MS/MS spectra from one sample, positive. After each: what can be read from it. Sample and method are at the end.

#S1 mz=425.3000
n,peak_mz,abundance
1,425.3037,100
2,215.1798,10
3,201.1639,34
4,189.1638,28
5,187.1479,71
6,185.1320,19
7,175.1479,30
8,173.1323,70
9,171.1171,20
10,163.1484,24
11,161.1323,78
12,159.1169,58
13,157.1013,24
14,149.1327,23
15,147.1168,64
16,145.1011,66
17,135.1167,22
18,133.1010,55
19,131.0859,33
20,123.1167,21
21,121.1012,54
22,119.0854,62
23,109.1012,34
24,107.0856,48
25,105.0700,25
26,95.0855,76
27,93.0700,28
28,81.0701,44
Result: Formula C26H42O3 ([M+Na]+), rings plus double bonds: 6. No structure assigned. RT = 285 s.
Peaks: 81.0701 C6H9+; 93.0700 C7H9+; 95.0855 C7H11+; 105.0700 C8H9+; 107.0856 C8H11+; 109.1012 C8H13+; 119.0854 C9H11+; 121.1012 C9H13+; 123.1167 C9H15+; 131.0859 C10H11+; 133.1010 C10H13+; 135.1167 C10H15+; 145.1011 C11H13+; 147.1168 C11H15+; 149.1327 C11H17+; 157.1013 C12H13+; 159.1169 C12H15+; 161.1323 C12H17+; 163.1484 C12H19+; 171.1171 C13H15+; 173.1323 C13H17+; 175.1479 C13H19+; 185.1320 C14H17+; 187.1479 C14H19+; 189.1638 C14H21+; 201.1639 C15H21+; 215.1798 C16H23+; 425.3037 C26H42NaO3+ (precursor)

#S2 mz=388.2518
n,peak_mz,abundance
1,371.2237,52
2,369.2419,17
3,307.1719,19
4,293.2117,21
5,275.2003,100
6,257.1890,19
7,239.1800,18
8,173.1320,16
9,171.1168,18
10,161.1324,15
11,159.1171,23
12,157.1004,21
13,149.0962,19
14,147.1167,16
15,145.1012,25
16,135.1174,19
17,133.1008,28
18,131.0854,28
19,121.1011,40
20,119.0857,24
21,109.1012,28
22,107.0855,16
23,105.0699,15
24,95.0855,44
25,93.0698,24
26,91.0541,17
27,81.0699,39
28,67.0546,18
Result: Best ion formula, uncertain: C20H38NO4S+. RT = 287 s.
Peaks: 67.0546 C5H7+; 81.0699 C6H9+; 91.0541 C7H7+; 93.0698 C7H9+; 95.0855 C7H11+; 105.0699 C8H9+; 107.0855 C8H11+; 109.1012 C8H13+; 119.0857 C9H11+; 121.1011 C9H13+; 131.0854 C10H11+; 133.1008 C10H13+; 135.1174 C10H15+; 145.1012 C11H13+; 147.1167 C11H15+; 149.0962 C10H13O+; 157.1004 C12H13+; 159.1171 C12H15+; 161.1324 C12H17+; 171.1168 C13H15+; 173.1320 C13H17+; 239.1800 C18H23+ (loss of C2H15NO4S); 257.1890 C18H25O+ (loss of C2H13NO3S); 275.2003 C18H27O2+ (loss of C2H11NO2S); 293.2117 C18H29O3+ (loss of C2H9NOS); 307.1719 C18H27O2S+ (loss of C2H11NO2); 371.2237 C20H35O4S+ (loss of NH3)

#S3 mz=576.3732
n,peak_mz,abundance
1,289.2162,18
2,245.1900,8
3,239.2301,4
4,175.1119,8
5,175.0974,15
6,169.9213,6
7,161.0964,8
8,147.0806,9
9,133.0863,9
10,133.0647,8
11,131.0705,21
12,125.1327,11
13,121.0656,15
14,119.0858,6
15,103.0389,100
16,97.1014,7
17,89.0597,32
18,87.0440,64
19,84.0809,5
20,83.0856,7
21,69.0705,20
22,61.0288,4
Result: Likely formula C29H50O10 ([M+NH4]+, ion C29H54NO10+). RT = 310 s.
Peaks: 69.0705 C5H9+; 83.0856 C6H11+; 87.0440 C4H7O2+; 89.0597 C4H9O2+; 97.1014 C7H13+; 103.0389 C4H7O3+; 119.0858 C9H11+; 121.0656 C8H9O+; 125.1327 C9H17+; 131.0705 C6H11O3+; 133.0647 C9H9O+; 133.0863 C6H13O3+; 147.0806 C10H11O+; 161.0964 C11H13O+; 175.0974 C8H15O4+; 175.1119 C12H15O+; 245.1900 C17H25O+; 289.2162 C19H29O2+

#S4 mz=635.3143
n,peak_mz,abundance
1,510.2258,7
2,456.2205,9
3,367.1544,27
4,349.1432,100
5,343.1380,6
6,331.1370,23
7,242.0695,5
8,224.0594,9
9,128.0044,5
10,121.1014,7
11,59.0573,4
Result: Unassigned. RT = 311 s

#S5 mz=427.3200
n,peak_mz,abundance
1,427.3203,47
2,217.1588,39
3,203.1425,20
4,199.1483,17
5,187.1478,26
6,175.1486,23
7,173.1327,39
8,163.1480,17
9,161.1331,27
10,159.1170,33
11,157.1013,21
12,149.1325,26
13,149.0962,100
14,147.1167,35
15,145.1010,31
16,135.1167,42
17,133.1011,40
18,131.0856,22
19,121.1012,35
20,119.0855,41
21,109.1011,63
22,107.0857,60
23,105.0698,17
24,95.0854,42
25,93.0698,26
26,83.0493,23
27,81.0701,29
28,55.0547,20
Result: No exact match. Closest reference: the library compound, COC(=O)C1(C)CCC2(C)CCC3(C)C(=C2C1)CC(=O)C1C2(C)CCC(O)C(C)(C)C2CCC13C ([M+H]+ 485.3625), shifted by -58.0419 (-C3H6O). Ion C28H43O3+, neutral C28H42O3. The link is tentative. RT = 316 s.
Peaks: 81.0701 C6H9+; 83.0493 C5H7O+; 93.0698 C7H9+; 95.0854 C7H11+; 105.0698 C8H9+; 107.0857 C8H11+; 109.1011 C8H13+; 119.0855 C9H11+; 121.1012 C9H13+; 131.0856 C10H11+; 133.1011 C10H13+; 135.1167 C10H15+; 145.1010 C11H13+; 147.1167 C11H15+; 149.0962 C10H13O+; 149.1325 C11H17+; 157.1013 C12H13+; 159.1170 C12H15+; 161.1331 C12H17+; 173.1327 C13H17+; 175.1486 C13H19+; 187.1478 C14H19+; 199.1483 C15H19+; 217.1588 C15H21O+; 427.3203 C28H43O3+ (precursor)

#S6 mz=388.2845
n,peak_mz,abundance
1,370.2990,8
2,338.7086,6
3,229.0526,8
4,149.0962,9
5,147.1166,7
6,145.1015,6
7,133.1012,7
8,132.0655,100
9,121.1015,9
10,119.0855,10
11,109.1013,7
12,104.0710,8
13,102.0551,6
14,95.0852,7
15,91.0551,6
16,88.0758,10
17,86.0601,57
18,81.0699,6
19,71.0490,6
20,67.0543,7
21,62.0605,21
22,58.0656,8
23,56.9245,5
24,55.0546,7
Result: Composition C24H38NO3+; not identified further. RT = 336 s.
Peaks: 55.0546 C4H7+; 58.0656 C3H8N+; 62.0605 C2H8NO+; 67.0543 C5H7+; 71.0490 C4H7O+; 81.0699 C6H9+; 86.0601 C4H8NO+; 88.0758 C4H10NO+; 91.0551 C7H7+; 95.0852 C7H11+; 102.0551 C4H8NO2+; 104.0710 C4H10NO2+; 109.1013 C8H13+; 119.0855 C9H11+; 121.1015 C9H13+; 132.0655 C5H10NO3+; 133.1012 C10H13+; 145.1015 C11H13+; 147.1166 C11H15+; 149.0962 C10H13O+

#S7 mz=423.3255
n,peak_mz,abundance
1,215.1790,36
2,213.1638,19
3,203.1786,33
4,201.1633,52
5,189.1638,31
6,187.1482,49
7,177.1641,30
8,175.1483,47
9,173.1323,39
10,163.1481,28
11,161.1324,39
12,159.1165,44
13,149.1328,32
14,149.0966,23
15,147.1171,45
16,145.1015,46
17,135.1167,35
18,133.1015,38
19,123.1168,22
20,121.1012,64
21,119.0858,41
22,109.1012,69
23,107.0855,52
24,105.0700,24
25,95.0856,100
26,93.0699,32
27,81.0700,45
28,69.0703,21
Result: Unknown. RT = 353 s

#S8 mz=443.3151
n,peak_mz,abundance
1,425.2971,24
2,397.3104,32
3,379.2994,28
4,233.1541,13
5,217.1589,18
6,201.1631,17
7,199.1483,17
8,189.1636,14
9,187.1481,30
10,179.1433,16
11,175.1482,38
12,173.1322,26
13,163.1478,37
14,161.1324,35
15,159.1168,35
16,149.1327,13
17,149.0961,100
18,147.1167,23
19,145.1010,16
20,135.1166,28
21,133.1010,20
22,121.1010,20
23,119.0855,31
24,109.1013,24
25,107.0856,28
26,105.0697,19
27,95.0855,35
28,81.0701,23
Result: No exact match. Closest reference: Platanic acid, CC(=O)C1CCC2(C(=O)O)CCC3(C)C(CCC4C5(C)CCC(O)C(C)(C)C5CCC43C)C12 ([M+H]+ 459.3469), shifted by -16.0313 (-CH4). So [M+H]+ of C28H42O4. The link is tentative. RT = 355 s.
Peaks: 81.0701 C6H9+; 95.0855 C7H11+; 105.0697 C8H9+; 107.0856 C8H11+; 109.1013 C8H13+; 119.0855 C9H11+; 121.1010 C9H13+; 133.1010 C10H13+; 135.1166 C10H15+; 145.1010 C11H13+; 147.1167 C11H15+; 149.1327 C11H17+; 159.1168 C12H15+; 161.1324 C12H17+; 163.1478 C12H19+; 173.1322 C13H17+; 175.1482 C13H19+; 187.1481 C14H19+; 189.1636 C14H21+; 199.1483 C15H19+; 201.1631 C15H21+; 233.1541 C15H21O2+; 379.2994 C27H39O+ (loss of CH2O2 + H2O); 397.3104 C27H41O2+ (loss of CH2O2)

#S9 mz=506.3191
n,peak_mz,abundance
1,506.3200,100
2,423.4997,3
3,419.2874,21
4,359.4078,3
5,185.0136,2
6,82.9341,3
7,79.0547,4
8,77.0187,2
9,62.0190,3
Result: No confident match or formula. RT = 360 s

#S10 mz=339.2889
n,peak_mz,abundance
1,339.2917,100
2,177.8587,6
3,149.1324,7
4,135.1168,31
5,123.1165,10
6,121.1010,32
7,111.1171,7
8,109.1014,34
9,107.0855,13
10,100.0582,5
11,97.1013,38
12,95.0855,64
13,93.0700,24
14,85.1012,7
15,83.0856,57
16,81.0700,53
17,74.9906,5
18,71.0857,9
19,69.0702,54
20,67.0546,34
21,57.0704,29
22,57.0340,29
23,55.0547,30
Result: MG 18:1, C21H40O4, [M+H-H2O]+ (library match). (monoacylglycerol). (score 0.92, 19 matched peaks). RT = 394 s.
Peaks: 55.0547 C4H7+; 57.0340 C3H5O+; 57.0704 C4H9+; 67.0546 C5H7+; 69.0702 C5H9+; 71.0857 C5H11+; 81.0700 C6H9+; 83.0856 C6H11+; 85.1012 C6H13+; 93.0700 C7H9+; 95.0855 C7H11+; 97.1013 C7H13+; 107.0855 C8H11+; 109.1014 C8H13+; 111.1171 C8H15+; 121.1010 C9H13+; 123.1165 C9H15+; 135.1168 C10H15+; 149.1324 C11H17+ (loss of C10H22O3); 339.2917 C21H39O3+ (precursor)

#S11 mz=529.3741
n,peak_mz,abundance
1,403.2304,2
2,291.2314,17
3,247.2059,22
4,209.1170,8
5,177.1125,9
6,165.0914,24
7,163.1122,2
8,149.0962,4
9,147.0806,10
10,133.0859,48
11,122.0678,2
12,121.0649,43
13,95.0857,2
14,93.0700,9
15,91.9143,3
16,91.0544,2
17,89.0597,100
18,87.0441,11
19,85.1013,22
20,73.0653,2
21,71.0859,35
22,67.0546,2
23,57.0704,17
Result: Likely formula C29H52O8 ([M+H]+, ion C29H53O8+). Class: Phenol ethers. RT = 414 s.
Peaks: 57.0704 C4H9+; 71.0859 C5H11+; 85.1013 C6H13+; 87.0441 C4H7O2+; 93.0700 C7H9+; 121.0649 C8H9O+; 147.0806 C10H11O+; 165.0914 C10H13O2+; 209.1170 C12H17O3+; 247.2059 C17H27O+; 291.2314 C19H31O2+
Possible structures for C29H52O8 [M+H]+ (probability): CCCCCCCCCc1ccc(OCCOCCOCCOCCOCCOCCOCCO)cc1: 43%; CCCCCCC(C)(C)c1ccc(OCCOCCOCCOCCOCCOCCOCCO)cc1: 5%; CCCCCCCCCc1ccccc1OCCOCCOCCOCCOCCOCCOCCO: 3%; something else: 49%

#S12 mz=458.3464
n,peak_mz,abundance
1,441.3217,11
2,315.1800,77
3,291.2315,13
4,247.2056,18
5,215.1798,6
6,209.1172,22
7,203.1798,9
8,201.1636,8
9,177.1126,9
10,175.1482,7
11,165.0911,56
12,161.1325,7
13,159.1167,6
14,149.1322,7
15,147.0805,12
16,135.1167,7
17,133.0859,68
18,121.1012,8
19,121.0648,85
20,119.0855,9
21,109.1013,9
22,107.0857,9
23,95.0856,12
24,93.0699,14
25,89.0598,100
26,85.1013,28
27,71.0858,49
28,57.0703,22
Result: Likely formula C25H44O6 ([M+NH4]+, ion C25H48NO6+). RT = 416 s.
Peaks: 57.0703 C4H9+; 71.0858 C5H11+; 85.1013 C6H13+; 93.0699 C7H9+; 95.0856 C7H11+; 107.0857 C8H11+; 109.1013 C8H13+; 119.0855 C9H11+; 121.0648 C8H9O+; 121.1012 C9H13+; 135.1167 C10H15+; 147.0805 C10H11O+; 149.1322 C11H17+; 159.1167 C12H15+; 161.1325 C12H17+; 165.0911 C10H13O2+; 175.1482 C13H19+; 201.1636 C15H21+; 203.1798 C15H23+; 209.1172 C12H17O3+; 215.1798 C16H23+; 247.2056 C17H27O+; 315.1800 C16H27O6+ (loss of C9H21N); 441.3217 C25H45O6+ (loss of NH3)
Possible structures for C25H44O6 [M+NH4]+ (probability): CCCCCCC(C)(C)c1ccc(OCCOCCOCCOCCOCCO)cc1: 15%; CCCCCCCCCc1ccc(OCCOCCOCCOCCOCCO)cc1: 12%; something else: 73%

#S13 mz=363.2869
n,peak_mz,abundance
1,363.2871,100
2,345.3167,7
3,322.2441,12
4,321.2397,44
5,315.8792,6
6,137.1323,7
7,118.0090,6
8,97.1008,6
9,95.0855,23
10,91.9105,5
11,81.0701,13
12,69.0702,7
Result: Composition C21H40NaO3+; not identified further. This ion alone may not settle the call. RT = 434 s.
Peaks: 69.0702 C5H9+; 81.0701 C6H9+; 95.0855 C7H11+; 97.1008 C7H13+; 137.1323 C10H17+; 321.2397 C18H34NaO3+ (loss of C3H6); 363.2871 C21H40NaO3+ (precursor)

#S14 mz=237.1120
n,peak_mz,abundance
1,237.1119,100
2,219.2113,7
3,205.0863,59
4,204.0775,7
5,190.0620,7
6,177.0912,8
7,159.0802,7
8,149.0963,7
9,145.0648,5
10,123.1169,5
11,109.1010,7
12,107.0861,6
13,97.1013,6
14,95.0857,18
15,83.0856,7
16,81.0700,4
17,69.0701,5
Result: Composition C13H17O4+; not identified further. RT = 464 s.
Peaks: 69.0701 C5H9+ (loss of C8H8O4); 81.0700 C6H9+ (loss of C7H8O4); 83.0856 C6H11+ (loss of C7H6O4); 95.0857 C7H11+ (loss of C6H6O4); 97.1013 C7H13+ (loss of C6H4O4); 107.0861 C8H11+ (loss of C5H6O4); 109.1010 C8H13+ (loss of C5H4O4); 123.1169 C9H15+ (loss of C4H2O4); 145.0648 C10H9O+ (loss of C3H8O3); 149.0963 C10H13O+ (loss of C3H4O3); 159.0802 C11H11O+ (loss of C2H6O3); 177.0912 C11H13O2+ (loss of C2H4O2); 190.0620 C11H10O3+•; 204.0775 C12H12O3+•; 205.0863 C12H13O3+ (loss of CH4O); 237.1119 C13H17O4+ (precursor)

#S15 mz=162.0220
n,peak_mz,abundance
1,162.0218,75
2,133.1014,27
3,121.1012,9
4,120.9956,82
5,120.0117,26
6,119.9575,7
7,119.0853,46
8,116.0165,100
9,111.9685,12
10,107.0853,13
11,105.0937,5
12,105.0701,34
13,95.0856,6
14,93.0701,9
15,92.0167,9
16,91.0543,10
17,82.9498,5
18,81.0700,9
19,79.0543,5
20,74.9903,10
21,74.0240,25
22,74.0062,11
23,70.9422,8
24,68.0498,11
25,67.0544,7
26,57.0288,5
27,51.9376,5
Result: Composition C5H8NO3S+; not identified further. Class: Carboxylic acids and derivatives. RT = 473 s.
Peaks: 67.0544 C5H7+ (loss of HNO3S); 68.0498 C4H6N+ (loss of CH2O3S); 74.0062 C2H4NS+ (loss of C3H4O3); 74.0240 C2H4NO2+ (loss of C3H4OS); 74.9903 C2H3OS+ (loss of C3H5NO2); 92.0167 C2H6NOS+ (loss of C3H2O2); 116.0165 C4H6NOS+ (loss of CH2O2); 120.0117 C3H6NO2S+ (loss of C2H2O); 120.9956 C3H5O3S+ (loss of C2H3N); 162.0218 C5H8NO3S+ (precursor)

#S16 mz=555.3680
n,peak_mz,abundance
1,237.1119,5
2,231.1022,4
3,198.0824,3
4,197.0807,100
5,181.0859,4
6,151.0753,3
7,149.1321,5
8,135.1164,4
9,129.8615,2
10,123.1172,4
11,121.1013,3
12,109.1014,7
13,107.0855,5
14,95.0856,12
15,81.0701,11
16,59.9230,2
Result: Composition C34H51O6+; not identified further. RT = 518 s.
Peaks: 81.0701 C6H9+; 95.0856 C7H11+; 107.0855 C8H11+; 109.1014 C8H13+; 135.1164 C10H15+; 149.1321 C11H17+; 197.0807 C10H13O4+; 237.1119 C13H17O4+

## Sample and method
Source: Mus musculus
Instrument: Q Exactive
Study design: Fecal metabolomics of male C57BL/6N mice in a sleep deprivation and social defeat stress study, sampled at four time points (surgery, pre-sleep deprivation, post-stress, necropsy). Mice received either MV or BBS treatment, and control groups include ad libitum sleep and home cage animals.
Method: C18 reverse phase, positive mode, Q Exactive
Sleep: sleep deprivation
Strain: C57BL/6N
Extract: methanol-water (1:1)
Time: surgery
Treatment: MV
Material: stool
Latitude and longitude as deposited: 42.06 N, 87.67 W
Project: ONR Primary - Stool
Tags: sleep, GNPS, ONR, Stool, Metabolomics
